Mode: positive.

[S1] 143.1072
1. 79.0531:75 "C6H7+ (C2H8O2 lost)"
2. 79.9872:81
3. 83.0854:72 "C6H11+ (C2H4O2 lost)"
4. 85.0654:191 "C5H9O+ (C3H6O lost)"
5. 97.1013:244 "C7H13+ (CH2O2 lost)"
6. 107.0860:226 "C8H11+ (2 H2O lost)"
7. 108.0898:62
8. 114.0924:86
9. 125.0978:306 "C8H13O+ (H2O lost)"
10. 126.0979:64
11. 143.1076:999 "C8H15O2+ (precursor)"
Annotation?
C8H15O2+; most likely C8H14O2 as [M+H]+. No structure assigned. tR 1.3 min.
Ranked candidates for C8H14O2 [M+H]+: CCCC1CCCC(=O)O1, p=23%; gamma-Octanolactone, CCCCC1CCC(=O)O1, p=12%; none of these, p=65%

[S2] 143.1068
1. 85.0654:278 "C5H9O+ (C3H6O lost)"
2. 97.1003:172 "C7H13+ (CH2O2 lost)"
3. 98.0682:128
4. 107.0941:117
5. 125.0562:50
6. 125.0972:278 "C8H13O+ (H2O lost)"
7. 143.1075:999 "C8H15O2+ (precursor)"
Which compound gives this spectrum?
Composition C8H15O2+; not identified further. tR 1.6 min.

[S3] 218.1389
1. 105.0718:52 "C8H9+"
2. 121.0657:63 "C8H9O+ (C2H11NO3 lost)"
3. 124.0893:64
4. 144.0831:164
5. 147.0884:61
6. 155.1094:70
7. 155.1766:55
8. 165.0945:111
9. 183.1030:999 "C10H15O3+ (H2O + NH3 lost)"
10. 184.1082:154
11. 192.9831:71
12. 199.0568:54
13. 201.1142:257 "C10H17O4+ (NH3 lost)"
14. 218.1422:79
Which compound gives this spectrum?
C10H20NO4+; most likely C10H16O4 as [M+NH4]+. No structure assigned. tR 2.0 min.
Ranked candidates for C10H16O4 [M+NH4]+: 6,9-dioxo-decanoic acid, CC(=O)CCC(=O)CCCCC(=O)O, p=23%; none of these, p=77%

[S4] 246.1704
1. 86.0999:142
2. 95.0495:256 "C6H7O+"
3. 99.0452:193 "C5H7O2+"
4. 111.0779:142
5. 145.0997:268 "C11H13+"
6. 151.1080:189
7. 153.0892:260 "C9H13O2+ (C3H11NO2 lost)"
8. 169.1209:484 "C10H17O2+ (C2H7NO2 lost)"
9. 191.1059:157
10. 196.0795:142
11. 211.1333:999 "C12H19O3+ (H2O + NH3 lost)"
12. 229.1416:574 "C12H21O4+ (NH3 lost)"
13. 230.1493:145
14. 246.1678:252 "C12H24NO4+ (precursor)"
Best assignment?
Composition C12H24NO4+; not identified further. tR 2.4 min.

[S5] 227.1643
1. 99.0786:152
2. 109.1030:165 "C8H13+"
3. 111.0834:96
4. 123.1173:108 "C9H15+"
5. 127.0760:113 "C7H11O2+"
6. 127.1127:209 "C8H15O+"
7. 128.1167:117
8. 147.1189:100
9. 151.1124:110 "C10H15O+ (C3H8O2 lost)"
10. 182.1193:121
11. 191.1441:209 "C13H19O+ (2 H2O lost)"
12. 209.1538:999 "C13H21O2+ (H2O lost)"
13. 210.1569:115
14. 227.1650:405 "C13H23O3+ (precursor)"
Best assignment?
Composition C13H23O3+; not identified further. tR 2.7 min.

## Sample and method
MS platform: maXis
Method: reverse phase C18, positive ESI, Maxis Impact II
Run type: blank
Dataset: Lululemon clothes study
